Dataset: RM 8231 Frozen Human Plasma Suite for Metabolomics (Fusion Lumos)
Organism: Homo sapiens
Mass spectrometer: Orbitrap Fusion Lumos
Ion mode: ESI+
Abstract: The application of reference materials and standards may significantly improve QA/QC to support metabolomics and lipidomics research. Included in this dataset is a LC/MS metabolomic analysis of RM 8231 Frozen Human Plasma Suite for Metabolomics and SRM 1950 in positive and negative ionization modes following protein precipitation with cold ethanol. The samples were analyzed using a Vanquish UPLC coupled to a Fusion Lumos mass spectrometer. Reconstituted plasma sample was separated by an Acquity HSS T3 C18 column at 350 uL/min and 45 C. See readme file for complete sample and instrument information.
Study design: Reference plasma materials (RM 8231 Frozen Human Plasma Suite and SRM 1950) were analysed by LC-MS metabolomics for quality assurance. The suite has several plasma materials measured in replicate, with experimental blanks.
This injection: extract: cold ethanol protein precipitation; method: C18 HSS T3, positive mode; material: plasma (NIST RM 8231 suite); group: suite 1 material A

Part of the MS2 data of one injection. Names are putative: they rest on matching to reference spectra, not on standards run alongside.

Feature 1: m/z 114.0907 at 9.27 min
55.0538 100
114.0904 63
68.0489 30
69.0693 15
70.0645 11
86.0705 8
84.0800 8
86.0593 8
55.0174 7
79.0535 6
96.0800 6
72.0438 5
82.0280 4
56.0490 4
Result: Ion formula C6H12NO+; adduct and structure open. Confidence 1.00.
Annotated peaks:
  55.0174 C3H3O+ loss of C3H9N
  55.0538 C4H7+ loss of C2H5NO
  68.0489 C4H6N+ loss of C2H6O
  69.0693 C5H9+ loss of CH3NO
  70.0645 C4H8N+ loss of C2H4O
  72.0438 C3H6NO+ loss of C3H6
  79.0535 C6H7+ loss of H2O + NH3
  84.0800 C5H10N+ loss of CH2O
  86.0593 C4H8NO+ loss of C2H4
  96.0800 C6H10N+ loss of H2O
  114.0904 precursor

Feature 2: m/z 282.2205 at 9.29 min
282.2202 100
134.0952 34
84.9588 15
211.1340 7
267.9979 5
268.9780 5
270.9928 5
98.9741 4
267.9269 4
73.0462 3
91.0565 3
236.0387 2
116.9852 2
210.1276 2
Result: Ion formula C20H28N+; adduct and structure open. Confidence 0.98.
Annotated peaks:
  134.0952 C9H12N+ loss of C11H16
  211.1340 C15H17N+•
  282.2202 precursor
Candidates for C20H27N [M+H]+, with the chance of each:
  N-phenyl-4-(2,4,4-trimethylpentan-2-yl)aniline, CC(C)(C)CC(C)(C)c1ccc(Nc2ccccc2)cc1 14%
  DBDPA, CC(C)(C)c1ccc(Nc2ccc(C(C)(C)C)cc2)cc1 4%
  other 82%

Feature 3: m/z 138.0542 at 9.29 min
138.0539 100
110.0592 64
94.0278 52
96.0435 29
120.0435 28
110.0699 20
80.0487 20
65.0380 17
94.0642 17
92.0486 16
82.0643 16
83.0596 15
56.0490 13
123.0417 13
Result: Ion formula C7H8NO2+; adduct and structure open. Confidence 0.99.
Annotated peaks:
  56.0490 C3H6N+ loss of C4H2O2
  65.0380 C5H5+ loss of C2H3NO2
  80.0487 C5H6N+ loss of C2H2O2
  82.0643 C5H8N+ loss of C2O2
  92.0486 C6H6N+ loss of CH2O2
  94.0278 C5H4NO+ loss of C2H4O
  94.0642 C6H8N+ loss of CO2
  96.0435 C5H6NO+ loss of C2H2O
  110.0592 C6H8NO+ loss of CO
  120.0435 C7H6NO+ loss of H2O
  138.0539 precursor

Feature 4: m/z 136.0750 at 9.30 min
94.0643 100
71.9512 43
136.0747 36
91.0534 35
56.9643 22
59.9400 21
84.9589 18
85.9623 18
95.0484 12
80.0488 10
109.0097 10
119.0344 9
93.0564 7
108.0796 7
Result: Ion formula C8H10NO+; adduct and structure open. Confidence 1.00.
Annotated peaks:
  80.0488 C5H6N+ loss of C3H4O
  91.0534 C7H7+ loss of CH3NO
  94.0643 C6H8N+ loss of C2H2O
  95.0484 C6H7O+ loss of C2H3N
  108.0796 C7H10N+ loss of CO
  136.0747 precursor

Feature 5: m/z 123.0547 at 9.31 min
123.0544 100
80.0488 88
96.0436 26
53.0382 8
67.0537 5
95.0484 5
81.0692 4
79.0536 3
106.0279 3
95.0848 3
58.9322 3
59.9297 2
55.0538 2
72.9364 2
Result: Nicotinamide, C6H6N2O, [M+H]+, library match (level 2). SMILES c1cncc(C(N)=O)c1 The isomer Isonicotinamide (NC(=O)c1ccncc1) fits about as well.
Annotated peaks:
  53.0382 C4H5+ loss of C2H2N2O
  80.0488 C5H6N+ loss of HNCO
  96.0436 C5H6NO+ loss of HCN
  106.0279 C6H4NO+ loss of NH3
  123.0544 precursor

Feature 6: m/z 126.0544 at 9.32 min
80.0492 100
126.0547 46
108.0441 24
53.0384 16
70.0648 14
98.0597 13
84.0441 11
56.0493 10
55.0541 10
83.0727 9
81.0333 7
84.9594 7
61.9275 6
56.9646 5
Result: Ion formula C6H8NO2+; adduct and structure open. Confidence 1.00.
Annotated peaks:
  53.0384 C4H5+ loss of C2H3NO2
  55.0541 C4H7+ loss of C2HNO2
  56.0493 C3H6N+ loss of C3H2O2
  70.0648 C4H8N+ loss of C2O2
  80.0492 C5H6N+ loss of CH2O2
  81.0333 C5H5O+ loss of CH3NO
  84.0441 C4H6NO+ loss of C2H2O
  98.0597 C5H8NO+ loss of CO
  108.0441 C6H6NO+ loss of H2O
  126.0547 precursor

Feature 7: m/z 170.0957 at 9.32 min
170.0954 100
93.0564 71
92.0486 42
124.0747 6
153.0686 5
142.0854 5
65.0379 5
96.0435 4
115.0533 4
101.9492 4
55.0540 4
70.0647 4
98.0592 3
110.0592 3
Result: Ion formula C12H12N+; adduct and structure open. Confidence 1.00.
Annotated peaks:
  55.0540 C4H7+ loss of C8H5N
  65.0379 C5H5+ loss of C7H7N
  70.0647 C4H8N+ loss of C8H4
  92.0486 C6H6N+ loss of C6H6
  93.0564 C6H7N+•
  115.0533 C9H7+ loss of C3H5N
  153.0686 C12H9+ loss of NH3
  170.0954 precursor

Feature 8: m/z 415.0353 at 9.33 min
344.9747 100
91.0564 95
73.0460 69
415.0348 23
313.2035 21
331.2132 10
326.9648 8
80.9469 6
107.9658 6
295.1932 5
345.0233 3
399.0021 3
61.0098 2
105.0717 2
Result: Unknown.

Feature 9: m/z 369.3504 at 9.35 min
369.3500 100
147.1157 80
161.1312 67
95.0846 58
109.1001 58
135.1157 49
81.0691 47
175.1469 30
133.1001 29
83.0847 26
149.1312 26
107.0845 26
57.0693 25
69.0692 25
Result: Ion formula C27H45+; adduct and structure open. Confidence 1.00.
Annotated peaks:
  57.0693 C4H9+
  69.0692 C5H9+
  81.0691 C6H9+
  83.0847 C6H11+
  95.0846 C7H11+
  107.0845 C8H11+
  109.1001 C8H13+
  133.1001 C10H13+
  135.1157 C10H15+
  147.1157 C11H15+
  149.1312 C11H17+
  161.1312 C12H17+
  175.1469 C13H19+ loss of C14H26
  369.3500 precursor

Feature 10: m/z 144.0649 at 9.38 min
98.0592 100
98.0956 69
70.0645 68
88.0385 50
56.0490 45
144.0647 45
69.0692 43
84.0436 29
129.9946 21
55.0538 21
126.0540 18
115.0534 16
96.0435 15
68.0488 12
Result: Ion formula C6H10NO3+; adduct and structure open. Confidence 0.95.
Annotated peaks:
  55.0538 C4H7+ loss of C2H3NO3
  56.0490 C3H6N+ loss of C3H4O3
  68.0488 C4H6N+ loss of C2H4O3
  69.0692 C5H9+ loss of CHNO3
  70.0645 C4H8N+ loss of C2H2O3
  84.0436 C4H6NO+ loss of C2H4O2
  88.0385 C3H6NO2+ loss of C3H4O
  96.0435 C5H6NO+ loss of CH4O2
  98.0592 C5H8NO+ loss of CH2O2
  126.0540 C6H8NO2+ loss of H2O
  144.0647 precursor

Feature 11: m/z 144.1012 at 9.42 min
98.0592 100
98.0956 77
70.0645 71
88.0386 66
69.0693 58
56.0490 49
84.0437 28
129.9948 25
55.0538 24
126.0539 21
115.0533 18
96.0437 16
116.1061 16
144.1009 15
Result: Ion formula C7H14NO2+; adduct and structure open. Confidence 0.99.
Annotated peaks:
  55.0538 C4H7+ loss of C3H7NO2
  56.0490 C3H6N+ loss of C4H8O2
  69.0693 C5H9+ loss of C2H5NO2
  70.0645 C4H8N+ loss of C3H6O2
  84.0437 C4H6NO+ loss of C3H8O
  88.0386 C3H6NO2+ loss of C4H8
  96.0437 C5H6NO+ loss of C2H8O
  98.0592 C5H8NO+ loss of C2H6O
  98.0956 C6H12N+ loss of CH2O2
  116.1061 C6H14NO+ loss of CO
  144.1009 precursor

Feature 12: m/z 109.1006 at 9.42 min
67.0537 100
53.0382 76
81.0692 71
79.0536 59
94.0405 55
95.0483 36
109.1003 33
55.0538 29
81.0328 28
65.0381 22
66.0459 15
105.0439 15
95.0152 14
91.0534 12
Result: Ion formula C8H13+; adduct and structure open. Confidence 0.99.
Annotated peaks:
  53.0382 C4H5+ loss of C4H8
  55.0538 C4H7+ loss of C4H6
  65.0381 C5H5+ loss of C3H8
  67.0537 C5H7+ loss of C3H6
  79.0536 C6H7+ loss of C2H6
  81.0692 C6H9+ loss of C2H4
  109.1003 precursor
